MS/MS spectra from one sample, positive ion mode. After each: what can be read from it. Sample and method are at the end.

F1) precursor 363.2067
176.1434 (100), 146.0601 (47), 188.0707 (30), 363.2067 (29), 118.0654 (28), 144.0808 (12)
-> Best ion formula, uncertain: C23H27N2O2+. Estimated probability 0.83. Energy setting: 27.5.
Peak formulas, by exact mass: 118.0654 C8H8N+ | 144.0808 C10H10N+ | 146.0601 C9H8NO+ | 176.1434 C12H18N+ | 188.0707 C11H10NO2+ | 363.2067 precursor

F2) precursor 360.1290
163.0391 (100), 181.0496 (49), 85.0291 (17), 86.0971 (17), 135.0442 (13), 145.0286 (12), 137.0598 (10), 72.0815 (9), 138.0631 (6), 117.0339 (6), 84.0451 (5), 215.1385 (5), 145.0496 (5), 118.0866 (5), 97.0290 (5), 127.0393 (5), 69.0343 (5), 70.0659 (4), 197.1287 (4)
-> Composition C15H22NO9+; not identified further. Class: Organooxygen compounds. Estimated probability 1.00. Energy setting: 27.5.
Peak formulas, by exact mass: 69.0343 C4H5O+ | 85.0291 C4H5O2+ | 97.0290 C5H5O2+ | 117.0339 C8H5O+ | 127.0393 C6H7O3+ | 135.0442 C8H7O2+ | 137.0598 C8H9O2+ | 145.0286 C9H5O2+ | 145.0496 C6H9O4+ | 163.0391 C9H7O3+ | 181.0496 C9H9O4+

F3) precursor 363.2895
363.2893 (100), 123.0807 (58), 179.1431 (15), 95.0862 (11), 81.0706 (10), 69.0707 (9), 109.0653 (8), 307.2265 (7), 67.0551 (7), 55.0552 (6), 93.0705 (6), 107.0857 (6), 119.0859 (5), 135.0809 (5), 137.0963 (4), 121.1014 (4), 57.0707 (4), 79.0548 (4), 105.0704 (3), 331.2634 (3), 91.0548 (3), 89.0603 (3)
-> C23H39O3+; most likely C23H38O3 as [M+H]+. No structure assigned. Estimated probability 0.73. Energy setting: 27.5.
Chance of each structure for C23H38O3 [M+H]+: methyl 11-(3,4-dimethyl-5-pentylfuran-2-yl)undec-10-enoate, CCCCCc1oc(C=CCCCCCCCCC(=O)OC)c(C)c1C: 29% | none of these: 71%
Peak formulas, by exact mass: 55.0552 C4H7+ | 57.0707 C4H9+ | 67.0551 C5H7+ | 69.0707 C5H9+ | 79.0548 C6H7+ | 81.0706 C6H9+ | 91.0548 C7H7+ | 93.0705 C7H9+ | 95.0862 C7H11+ | 105.0704 C8H9+ | 107.0857 C8H11+ | 109.0653 C7H9O+ | 119.0859 C9H11+ | 121.1014 C9H13+ | 123.0807 C8H11O+ | 135.0809 C9H11O+ | 137.0963 C9H13O+ | 179.1431 C12H19O+ | 331.2634 C22H35O2+ (loss of CH4O) | 363.2893 precursor

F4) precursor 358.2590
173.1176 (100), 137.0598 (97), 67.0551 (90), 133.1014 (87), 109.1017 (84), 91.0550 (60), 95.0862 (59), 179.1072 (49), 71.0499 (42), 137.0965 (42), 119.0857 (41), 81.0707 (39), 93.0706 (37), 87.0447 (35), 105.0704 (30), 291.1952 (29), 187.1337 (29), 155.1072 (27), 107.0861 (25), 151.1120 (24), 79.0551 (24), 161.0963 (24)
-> Composition C19H36NO5+; not identified further. Estimated probability 1.00. Energy setting: 27.5.
Peak formulas, by exact mass: 67.0551 C5H7+ | 71.0499 C4H7O+ | 79.0551 C6H7+ | 81.0707 C6H9+ | 87.0447 C4H7O2+ | 91.0550 C7H7+ | 93.0706 C7H9+ | 95.0862 C7H11+ | 105.0704 C8H9+ | 107.0861 C8H11+ | 109.1017 C8H13+ | 119.0857 C9H11+ | 133.1014 C10H13+ | 137.0598 C8H9O2+ | 137.0965 C9H13O+ | 151.1120 C10H15O+ | 155.1072 C9H15O2+ | 161.0963 C11H13O+ | 173.1176 C9H17O3+ | 179.1072 C11H15O2+ | 187.1337 C10H19O3+

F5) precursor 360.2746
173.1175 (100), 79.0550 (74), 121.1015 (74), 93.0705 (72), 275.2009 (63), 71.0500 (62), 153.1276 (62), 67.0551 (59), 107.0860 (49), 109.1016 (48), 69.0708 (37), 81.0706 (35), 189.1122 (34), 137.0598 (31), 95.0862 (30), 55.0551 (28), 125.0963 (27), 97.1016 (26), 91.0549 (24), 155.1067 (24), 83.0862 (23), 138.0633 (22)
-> C19H38NO5+; most likely C19H34O5 as [M+NH4]+. No structure assigned. Class: Fatty Acyls. Estimated probability 0.96. Energy setting: 27.5.
Peak formulas, by exact mass: 55.0551 C4H7+ | 67.0551 C5H7+ | 69.0708 C5H9+ | 71.0500 C4H7O+ | 79.0550 C6H7+ | 81.0706 C6H9+ | 83.0862 C6H11+ | 91.0549 C7H7+ | 93.0705 C7H9+ | 95.0862 C7H11+ | 97.1016 C7H13+ | 107.0860 C8H11+ | 109.1016 C8H13+ | 121.1015 C9H13+ | 125.0963 C8H13O+ | 137.0598 C8H9O2+ | 153.1276 C10H17O+ | 155.1067 C9H15O2+ | 173.1175 C9H17O3+ | 189.1122 C9H17O4+ | 275.2009 C18H27O2+ (loss of CH11NO3)

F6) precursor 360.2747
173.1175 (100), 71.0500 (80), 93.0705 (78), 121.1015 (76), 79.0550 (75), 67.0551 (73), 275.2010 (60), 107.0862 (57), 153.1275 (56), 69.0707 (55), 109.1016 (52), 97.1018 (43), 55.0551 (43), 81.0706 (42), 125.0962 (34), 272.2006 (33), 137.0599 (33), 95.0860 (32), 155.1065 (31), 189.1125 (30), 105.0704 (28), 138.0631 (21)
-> C19H38NO5+; most likely C19H34O5 as [M+NH4]+. No structure assigned. Class: Fatty Acyls. Estimated probability 0.95. Energy setting: 27.5.
Peak formulas, by exact mass: 55.0551 C4H7+ | 67.0551 C5H7+ | 69.0707 C5H9+ | 71.0500 C4H7O+ | 79.0550 C6H7+ | 81.0706 C6H9+ | 93.0705 C7H9+ | 95.0860 C7H11+ | 97.1018 C7H13+ | 105.0704 C8H9+ | 107.0862 C8H11+ | 109.1016 C8H13+ | 121.1015 C9H13+ | 125.0962 C8H13O+ | 137.0599 C8H9O2+ | 153.1275 C10H17O+ | 155.1065 C9H15O2+ | 173.1175 C9H17O3+ | 189.1125 C9H17O4+ | 275.2010 C18H27O2+ (loss of CH11NO3)

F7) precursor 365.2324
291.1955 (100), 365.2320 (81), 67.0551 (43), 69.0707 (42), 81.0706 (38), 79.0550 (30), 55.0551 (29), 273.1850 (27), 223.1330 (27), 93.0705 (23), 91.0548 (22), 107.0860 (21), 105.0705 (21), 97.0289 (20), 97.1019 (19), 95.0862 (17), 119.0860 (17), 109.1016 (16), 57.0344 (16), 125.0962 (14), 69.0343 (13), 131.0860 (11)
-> Composition C21H33O5+; not identified further. Estimated probability 0.99. Energy setting: 27.5.
Peak formulas, by exact mass: 55.0551 C4H7+ | 57.0344 C3H5O+ | 67.0551 C5H7+ | 69.0343 C4H5O+ | 69.0707 C5H9+ | 79.0550 C6H7+ | 81.0706 C6H9+ | 91.0548 C7H7+ | 93.0705 C7H9+ | 95.0862 C7H11+ | 97.0289 C5H5O2+ | 97.1019 C7H13+ | 105.0705 C8H9+ | 107.0860 C8H11+ | 109.1016 C8H13+ | 119.0860 C9H11+ | 125.0962 C8H13O+ | 131.0860 C10H11+ | 223.1330 C13H19O3+ | 273.1850 C18H25O2+ (loss of C3H8O3) | 291.1955 C18H27O3+ (loss of C3H6O2) | 365.2320 precursor

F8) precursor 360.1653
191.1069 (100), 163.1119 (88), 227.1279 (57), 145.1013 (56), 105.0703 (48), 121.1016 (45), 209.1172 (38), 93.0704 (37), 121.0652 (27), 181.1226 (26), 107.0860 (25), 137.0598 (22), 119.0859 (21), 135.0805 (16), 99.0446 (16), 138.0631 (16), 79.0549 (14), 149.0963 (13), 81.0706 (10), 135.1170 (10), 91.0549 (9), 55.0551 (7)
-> Composition C16H26NO8+; not identified further. Estimated probability 0.98. Energy setting: 27.5.
Peak formulas, by exact mass: 55.0551 C4H7+ | 79.0549 C6H7+ | 81.0706 C6H9+ | 91.0549 C7H7+ | 93.0704 C7H9+ | 99.0446 C5H7O2+ | 105.0703 C8H9+ | 107.0860 C8H11+ | 119.0859 C9H11+ | 121.0652 C8H9O+ | 121.1016 C9H13+ | 135.0805 C9H11O+ | 135.1170 C10H15+ | 137.0598 C8H9O2+ | 145.1013 C11H13+ | 149.0963 C10H13O+ | 163.1119 C11H15O+ | 181.1226 C11H17O2+ | 191.1069 C12H15O2+ | 209.1172 C12H17O3+ | 227.1279 C12H19O4+

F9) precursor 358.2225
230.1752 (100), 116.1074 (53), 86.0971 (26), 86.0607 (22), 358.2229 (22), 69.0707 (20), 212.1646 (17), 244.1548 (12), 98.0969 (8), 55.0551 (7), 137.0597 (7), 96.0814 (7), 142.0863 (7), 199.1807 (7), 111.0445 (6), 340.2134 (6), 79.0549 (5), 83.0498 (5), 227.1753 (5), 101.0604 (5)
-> Composition C18H32NO6+; not identified further. Estimated probability 0.99. Energy setting: 27.5.
Peak formulas, by exact mass: 55.0551 C4H7+ | 69.0707 C5H9+ | 79.0549 C6H7+ | 83.0498 C5H7O+ | 86.0607 C4H8NO+ | 86.0971 C5H12N+ | 96.0814 C6H10N+ | 98.0969 C6H12N+ | 101.0604 C5H9O2+ | 111.0445 C6H7O2+ | 116.1074 C6H14NO+ | 137.0597 C8H9O2+ | 142.0863 C7H12NO2+ | 212.1646 C12H22NO2+ | 230.1752 C12H24NO3+ | 244.1548 C12H22NO4+ | 340.2134 C18H30NO5+ (loss of H2O) | 358.2229 precursor

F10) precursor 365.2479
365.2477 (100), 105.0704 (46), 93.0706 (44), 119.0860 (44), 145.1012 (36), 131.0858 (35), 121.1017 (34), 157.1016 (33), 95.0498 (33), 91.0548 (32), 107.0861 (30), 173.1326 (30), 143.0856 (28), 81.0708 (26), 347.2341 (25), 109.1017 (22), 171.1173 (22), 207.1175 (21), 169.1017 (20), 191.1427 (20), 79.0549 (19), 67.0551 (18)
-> Composition C25H33O2+; not identified further. Estimated probability 1.00. Energy setting: 27.5.
Peak formulas, by exact mass: 67.0551 C5H7+ | 79.0549 C6H7+ | 81.0708 C6H9+ | 91.0548 C7H7+ | 93.0706 C7H9+ | 95.0498 C6H7O+ | 105.0704 C8H9+ | 107.0861 C8H11+ | 109.1017 C8H13+ | 119.0860 C9H11+ | 121.1017 C9H13+ | 131.0858 C10H11+ | 143.0856 C11H11+ | 145.1012 C11H13+ | 157.1016 C12H13+ | 169.1017 C13H13+ | 171.1173 C13H15+ | 173.1326 C13H17+ | 191.1427 C13H19O+ | 207.1175 C16H15+ | 365.2477 precursor

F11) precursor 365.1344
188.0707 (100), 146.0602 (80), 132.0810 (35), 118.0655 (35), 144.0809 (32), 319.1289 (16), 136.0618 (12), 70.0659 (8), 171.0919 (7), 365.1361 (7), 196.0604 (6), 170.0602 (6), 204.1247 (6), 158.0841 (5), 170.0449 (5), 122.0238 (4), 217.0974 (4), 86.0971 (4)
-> C17H21N2O7+; most likely C17H20N2O7 as [M+H]+. No structure assigned. Estimated probability 0.94. Energy setting: 27.5.
Peak formulas, by exact mass: 70.0659 C4H8N+ | 86.0971 C5H12N+ | 118.0655 C8H8N+ | 122.0238 C6H4NO2+ | 132.0810 C9H10N+ | 136.0618 C4H10NO4+ | 144.0809 C10H10N+ | 146.0602 C9H8NO+ | 170.0449 C7H8NO4+ | 170.0602 C11H8NO+ | 171.0919 C11H11N2+ | 188.0707 C11H10NO2+ | 196.0604 C9H10NO4+ | 217.0974 C12H13N2O2+ | 319.1289 C16H19N2O5+ (loss of CH2O2) | 365.1361 precursor

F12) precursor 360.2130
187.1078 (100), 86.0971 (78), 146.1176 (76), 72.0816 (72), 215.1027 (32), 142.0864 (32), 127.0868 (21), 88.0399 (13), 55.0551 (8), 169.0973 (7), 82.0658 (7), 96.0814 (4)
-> C16H30N3O6+; most likely C16H29N3O6 as [M+H]+. No structure assigned. Class: Polypeptides. Estimated probability 0.97. Energy setting: 27.5.
Peak formulas, by exact mass: 55.0551 C4H7+ | 72.0816 C4H10N+ | 82.0658 C5H8N+ | 86.0971 C5H12N+ | 88.0399 C3H6NO2+ | 96.0814 C6H10N+ | 127.0868 C6H11N2O+ | 142.0864 C7H12NO2+ | 146.1176 C7H16NO2+ | 169.0973 C8H13N2O2+ | 187.1078 C8H15N2O3+ | 215.1027 C9H15N2O4+

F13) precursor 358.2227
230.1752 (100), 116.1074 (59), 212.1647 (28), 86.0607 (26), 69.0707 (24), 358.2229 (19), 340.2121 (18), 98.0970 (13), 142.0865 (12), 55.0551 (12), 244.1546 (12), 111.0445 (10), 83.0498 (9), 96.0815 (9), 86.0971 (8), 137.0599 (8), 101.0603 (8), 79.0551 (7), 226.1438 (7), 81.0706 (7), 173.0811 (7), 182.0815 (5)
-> Composition C18H32NO6+; not identified further. Estimated probability 0.99. Energy setting: 27.5.
Peak formulas, by exact mass: 55.0551 C4H7+ | 69.0707 C5H9+ | 79.0551 C6H7+ | 81.0706 C6H9+ | 83.0498 C5H7O+ | 86.0607 C4H8NO+ | 86.0971 C5H12N+ | 96.0815 C6H10N+ | 98.0970 C6H12N+ | 101.0603 C5H9O2+ | 111.0445 C6H7O2+ | 116.1074 C6H14NO+ | 137.0599 C8H9O2+ | 142.0865 C7H12NO2+ | 173.0811 C8H13O4+ | 182.0815 C9H12NO3+ | 212.1647 C12H22NO2+ | 226.1438 C12H20NO3+ | 230.1752 C12H24NO3+ | 244.1546 C12H22NO4+ | 340.2121 C18H30NO5+ (loss of H2O) | 358.2229 precursor

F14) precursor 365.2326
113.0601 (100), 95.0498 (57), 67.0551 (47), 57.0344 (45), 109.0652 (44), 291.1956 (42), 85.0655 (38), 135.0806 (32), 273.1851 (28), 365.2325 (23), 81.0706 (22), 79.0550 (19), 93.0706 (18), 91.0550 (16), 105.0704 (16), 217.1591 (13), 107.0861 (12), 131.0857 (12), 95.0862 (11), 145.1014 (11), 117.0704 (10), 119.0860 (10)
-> Composition C21H33O5+; not identified further. Estimated probability 0.99. Energy setting: 27.5.
Peak formulas, by exact mass: 57.0344 C3H5O+ | 67.0551 C5H7+ | 79.0550 C6H7+ | 81.0706 C6H9+ | 85.0655 C5H9O+ | 91.0550 C7H7+ | 93.0706 C7H9+ | 95.0498 C6H7O+ | 95.0862 C7H11+ | 105.0704 C8H9+ | 107.0861 C8H11+ | 109.0652 C7H9O+ | 113.0601 C6H9O2+ | 117.0704 C9H9+ | 119.0860 C9H11+ | 131.0857 C10H11+ | 135.0806 C9H11O+ | 145.1014 C11H13+ | 217.1591 C15H21O+ | 273.1851 C18H25O2+ (loss of C3H8O3) | 291.1956 C18H27O3+ (loss of C3H6O2) | 365.2325 precursor

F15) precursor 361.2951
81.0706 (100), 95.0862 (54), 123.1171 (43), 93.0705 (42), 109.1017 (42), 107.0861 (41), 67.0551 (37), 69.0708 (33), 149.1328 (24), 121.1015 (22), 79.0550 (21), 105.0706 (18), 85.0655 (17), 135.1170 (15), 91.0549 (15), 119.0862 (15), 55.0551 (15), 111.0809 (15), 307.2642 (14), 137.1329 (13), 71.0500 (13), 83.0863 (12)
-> C20H41O5+; most likely C20H40O5 as [M+H]+. No structure assigned. Class: Prenol lipids. Estimated probability 0.97. Energy setting: 27.5.
Peak formulas, by exact mass: 55.0551 C4H7+ | 67.0551 C5H7+ | 69.0708 C5H9+ | 71.0500 C4H7O+ | 79.0550 C6H7+ | 81.0706 C6H9+ | 83.0863 C6H11+ | 85.0655 C5H9O+ | 91.0549 C7H7+ | 93.0705 C7H9+ | 95.0862 C7H11+ | 105.0706 C8H9+ | 107.0861 C8H11+ | 109.1017 C8H13+ | 111.0809 C7H11O+ | 119.0862 C9H11+ | 121.1015 C9H13+ | 123.1171 C9H15+ | 135.1170 C10H15+ | 137.1329 C10H17+ | 149.1328 C11H17+ | 307.2642 C20H35O2+ (loss of 3 H2O)

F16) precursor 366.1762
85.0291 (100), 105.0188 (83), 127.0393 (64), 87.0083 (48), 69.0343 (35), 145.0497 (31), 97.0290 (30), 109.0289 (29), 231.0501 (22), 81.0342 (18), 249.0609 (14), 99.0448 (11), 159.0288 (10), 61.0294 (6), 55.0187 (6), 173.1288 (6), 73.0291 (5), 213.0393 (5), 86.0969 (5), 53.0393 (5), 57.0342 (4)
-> C15H28NO9+; most likely C15H24O9 as [M+NH4]+. No structure assigned. Estimated probability 0.99. Energy setting: 27.5.
Chance of each structure for C15H24O9 [M+NH4]+: CCC=CCCOC1OC(COC(=O)CC(=O)O)C(O)C(O)C1O: 43% | none of these: 57%
Peak formulas, by exact mass: 53.0393 C4H5+ | 55.0187 C3H3O+ | 57.0342 C3H5O+ | 61.0294 C2H5O2+ | 69.0343 C4H5O+ | 73.0291 C3H5O2+ | 81.0342 C5H5O+ | 85.0291 C4H5O2+ | 87.0083 C3H3O3+ | 97.0290 C5H5O2+ | 99.0448 C5H7O2+ | 105.0188 C3H5O4+ | 109.0289 C6H5O2+ | 127.0393 C6H7O3+ | 145.0497 C6H9O4+ | 159.0288 C6H7O5+ | 249.0609 C9H13O8+

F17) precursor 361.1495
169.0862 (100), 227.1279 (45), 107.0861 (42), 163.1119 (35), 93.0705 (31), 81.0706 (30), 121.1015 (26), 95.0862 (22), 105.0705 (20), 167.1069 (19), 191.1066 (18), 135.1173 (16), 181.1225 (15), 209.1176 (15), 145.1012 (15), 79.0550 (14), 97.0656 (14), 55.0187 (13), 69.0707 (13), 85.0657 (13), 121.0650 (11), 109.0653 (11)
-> Best ion formula, uncertain: C16H25O9+. Estimated probability 0.89. Energy setting: 27.5.
Peak formulas, by exact mass: 55.0187 C3H3O+ | 69.0707 C5H9+ | 79.0550 C6H7+ | 81.0706 C6H9+ | 85.0657 C5H9O+ | 93.0705 C7H9+ | 95.0862 C7H11+ | 97.0656 C6H9O+ | 105.0705 C8H9+ | 107.0861 C8H11+ | 109.0653 C7H9O+ | 121.0650 C8H9O+ | 121.1015 C9H13+ | 135.1173 C10H15+ | 145.1012 C11H13+ | 163.1119 C11H15O+ | 167.1069 C10H15O2+ | 169.0862 C9H13O3+ | 181.1225 C11H17O2+ | 191.1066 C12H15O2+ | 209.1176 C12H17O3+ | 227.1279 C12H19O4+

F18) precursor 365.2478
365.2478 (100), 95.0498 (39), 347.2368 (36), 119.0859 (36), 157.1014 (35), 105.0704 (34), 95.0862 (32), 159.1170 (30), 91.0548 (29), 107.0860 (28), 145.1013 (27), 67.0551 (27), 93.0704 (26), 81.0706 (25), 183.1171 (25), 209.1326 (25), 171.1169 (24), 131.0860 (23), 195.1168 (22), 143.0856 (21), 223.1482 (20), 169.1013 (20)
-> Composition C25H33O2+; not identified further. Estimated probability 1.00. Energy setting: 27.5.
Peak formulas, by exact mass: 67.0551 C5H7+ | 81.0706 C6H9+ | 91.0548 C7H7+ | 93.0704 C7H9+ | 95.0498 C6H7O+ | 95.0862 C7H11+ | 105.0704 C8H9+ | 107.0860 C8H11+ | 119.0859 C9H11+ | 131.0860 C10H11+ | 143.0856 C11H11+ | 145.1013 C11H13+ | 157.1014 C12H13+ | 159.1170 C12H15+ | 169.1013 C13H13+ | 171.1169 C13H15+ | 183.1171 C14H15+ | 195.1168 C15H15+ | 209.1326 C16H17+ | 223.1482 C17H19+ | 347.2368 C25H31O+ (loss of H2O) | 365.2478 precursor

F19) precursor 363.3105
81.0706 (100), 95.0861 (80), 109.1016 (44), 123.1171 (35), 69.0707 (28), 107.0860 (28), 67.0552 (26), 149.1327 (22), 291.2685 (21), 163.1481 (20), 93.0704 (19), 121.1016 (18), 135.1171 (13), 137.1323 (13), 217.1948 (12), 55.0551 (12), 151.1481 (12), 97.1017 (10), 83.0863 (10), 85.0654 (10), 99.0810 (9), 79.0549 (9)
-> C20H43O5+; most likely C20H42O5 as [M+H]+. No structure assigned. Estimated probability 0.93. Energy setting: 27.5.
Peak formulas, by exact mass: 55.0551 C4H7+ | 67.0552 C5H7+ | 69.0707 C5H9+ | 79.0549 C6H7+ | 81.0706 C6H9+ | 83.0863 C6H11+ | 85.0654 C5H9O+ | 93.0704 C7H9+ | 95.0861 C7H11+ | 97.1017 C7H13+ | 99.0810 C6H11O+ | 107.0860 C8H11+ | 109.1016 C8H13+ | 121.1016 C9H13+ | 123.1171 C9H15+ | 135.1171 C10H15+ | 137.1323 C10H17+ | 149.1327 C11H17+ | 151.1481 C11H19+ | 163.1481 C12H19+ | 291.2685 C20H35O+ (loss of H8O4)

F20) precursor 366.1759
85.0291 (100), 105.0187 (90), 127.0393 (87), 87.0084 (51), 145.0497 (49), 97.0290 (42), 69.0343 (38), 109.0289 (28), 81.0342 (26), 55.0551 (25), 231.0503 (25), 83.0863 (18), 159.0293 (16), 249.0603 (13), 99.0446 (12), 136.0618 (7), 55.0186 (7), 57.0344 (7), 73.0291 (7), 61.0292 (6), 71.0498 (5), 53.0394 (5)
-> C15H28NO9+; most likely C15H24O9 as [M+NH4]+. No structure assigned. Estimated probability 0.99. Energy setting: 27.5.
Chance of each structure for C15H24O9 [M+NH4]+: CCC=CCCOC1OC(COC(=O)CC(=O)O)C(O)C(O)C1O: 43% | none of these: 57%
Peak formulas, by exact mass: 53.0394 C4H5+ | 55.0186 C3H3O+ | 55.0551 C4H7+ | 57.0344 C3H5O+ | 61.0292 C2H5O2+ | 69.0343 C4H5O+ | 71.0498 C4H7O+ | 73.0291 C3H5O2+ | 81.0342 C5H5O+ | 83.0863 C6H11+ | 85.0291 C4H5O2+ | 87.0084 C3H3O3+ | 97.0290 C5H5O2+ | 99.0446 C5H7O2+ | 105.0187 C3H5O4+ | 109.0289 C6H5O2+ | 127.0393 C6H7O3+ | 145.0497 C6H9O4+ | 159.0293 C6H7O5+ | 249.0603 C9H13O8+

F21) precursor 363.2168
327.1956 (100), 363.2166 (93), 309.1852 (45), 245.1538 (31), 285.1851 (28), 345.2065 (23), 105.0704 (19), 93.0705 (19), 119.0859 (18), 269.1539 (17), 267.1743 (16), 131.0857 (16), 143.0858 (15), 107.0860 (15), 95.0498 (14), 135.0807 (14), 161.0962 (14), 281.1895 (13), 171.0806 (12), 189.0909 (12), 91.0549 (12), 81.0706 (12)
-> C21H31O5+; most likely C21H30O5 as [M+H]+. No structure assigned. Estimated probability 0.85. Energy setting: 27.5.
Peak formulas, by exact mass: 81.0706 C6H9+ | 91.0549 C7H7+ | 93.0705 C7H9+ | 95.0498 C6H7O+ | 105.0704 C8H9+ | 107.0860 C8H11+ | 119.0859 C9H11+ | 131.0857 C10H11+ | 135.0807 C9H11O+ | 143.0858 C11H11+ | 161.0962 C11H13O+ | 171.0806 C12H11O+ | 189.0909 C12H13O2+ | 245.1538 C16H21O2+ | 267.1743 C19H23O+ (loss of C2H8O4) | 269.1539 C18H21O2+ (loss of C3H10O3) | 285.1851 C19H25O2+ (loss of C2H6O3) | 309.1852 C21H25O2+ (loss of 3 H2O) | 327.1956 C21H27O3+ (loss of 2 H2O) | 345.2065 C21H29O4+ (loss of H2O) | 363.2166 precursor

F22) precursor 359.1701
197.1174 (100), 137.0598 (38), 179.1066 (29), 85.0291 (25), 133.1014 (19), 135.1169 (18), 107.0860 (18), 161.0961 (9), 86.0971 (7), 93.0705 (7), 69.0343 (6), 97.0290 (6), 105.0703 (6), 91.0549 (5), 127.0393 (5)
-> C17H27O8+; most likely C17H26O8 as [M+H]+. No structure assigned. Estimated probability 0.98. Energy setting: 27.5.
Chance of each structure for C17H26O8 [M+H]+: CC1(C)CC(OC2OC(CO)C(O)C(O)C2O)CC2(C)OC(=O)C=C12: 38% | none of these: 62%
Peak formulas, by exact mass: 69.0343 C4H5O+ | 85.0291 C4H5O2+ | 91.0549 C7H7+ | 93.0705 C7H9+ | 97.0290 C5H5O2+ | 105.0703 C8H9+ | 107.0860 C8H11+ | 127.0393 C6H7O3+ | 133.1014 C10H13+ | 135.1169 C10H15+ | 137.0598 C8H9O2+ | 161.0961 C11H13O+ | 179.1066 C11H15O2+ | 197.1174 C11H17O3+

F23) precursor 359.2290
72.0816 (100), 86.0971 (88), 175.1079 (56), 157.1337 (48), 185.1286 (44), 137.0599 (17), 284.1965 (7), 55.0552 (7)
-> C16H31N4O5+; most likely C16H30N4O5 as [M+H]+. No structure assigned. Class: Polypeptides. Estimated probability 0.95. Energy setting: 27.5.
Chance of each structure for C16H30N4O5 [M+H]+: CCC(C)C(NC(=O)C(C)N)C(=O)NCC(=O)NC(C(=O)O)C(C)C (in silico): 14% | CC(C)CC(N)C(=O)NC(C)C(=O)NCC(=O)NC(C(=O)O)C(C)C: 5% | none of these: 81%
Peak formulas, by exact mass: 55.0552 C4H7+ | 72.0816 C4H10N+ | 86.0971 C5H12N+ | 137.0599 C8H9O2+ | 157.1337 C8H17N2O+ | 175.1079 C7H15N2O3+ | 185.1286 C9H17N2O2+

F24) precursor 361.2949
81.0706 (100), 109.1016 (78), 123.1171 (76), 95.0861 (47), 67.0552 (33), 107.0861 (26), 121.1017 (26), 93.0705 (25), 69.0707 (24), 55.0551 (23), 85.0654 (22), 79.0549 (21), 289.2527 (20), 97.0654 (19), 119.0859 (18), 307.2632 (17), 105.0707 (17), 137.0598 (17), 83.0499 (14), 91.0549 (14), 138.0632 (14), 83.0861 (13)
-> C20H41O5+; most likely C20H40O5 as [M+H]+. No structure assigned. Class: Prenol lipids. Estimated probability 0.95. Energy setting: 27.5.
Peak formulas, by exact mass: 55.0551 C4H7+ | 67.0552 C5H7+ | 69.0707 C5H9+ | 79.0549 C6H7+ | 81.0706 C6H9+ | 83.0499 C5H7O+ | 83.0861 C6H11+ | 85.0654 C5H9O+ | 91.0549 C7H7+ | 93.0705 C7H9+ | 95.0861 C7H11+ | 97.0654 C6H9O+ | 105.0707 C8H9+ | 107.0861 C8H11+ | 109.1016 C8H13+ | 119.0859 C9H11+ | 121.1017 C9H13+ | 123.1171 C9H15+ | 137.0598 C8H9O2+ | 289.2527 C20H33O+ (loss of H8O4) | 307.2632 C20H35O2+ (loss of 3 H2O)

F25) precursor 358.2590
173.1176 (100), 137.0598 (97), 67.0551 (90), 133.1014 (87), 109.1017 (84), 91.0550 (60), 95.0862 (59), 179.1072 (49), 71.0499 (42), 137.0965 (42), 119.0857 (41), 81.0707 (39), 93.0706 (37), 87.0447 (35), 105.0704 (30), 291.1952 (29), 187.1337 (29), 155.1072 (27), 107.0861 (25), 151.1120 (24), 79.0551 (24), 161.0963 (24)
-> Composition C19H36NO5+; not identified further. Estimated probability 1.00. Energy setting: 27.5.
Peak formulas, by exact mass: 67.0551 C5H7+ | 71.0499 C4H7O+ | 79.0551 C6H7+ | 81.0707 C6H9+ | 87.0447 C4H7O2+ | 91.0550 C7H7+ | 93.0706 C7H9+ | 95.0862 C7H11+ | 105.0704 C8H9+ | 107.0861 C8H11+ | 109.1017 C8H13+ | 119.0857 C9H11+ | 133.1014 C10H13+ | 137.0598 C8H9O2+ | 137.0965 C9H13O+ | 151.1120 C10H15O+ | 155.1072 C9H15O2+ | 161.0963 C11H13O+ | 173.1176 C9H17O3+ | 179.1072 C11H15O2+ | 187.1337 C10H19O3+

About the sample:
Organism listed for the study: Solanum nigrum
Instrument: Q Exactive
Study: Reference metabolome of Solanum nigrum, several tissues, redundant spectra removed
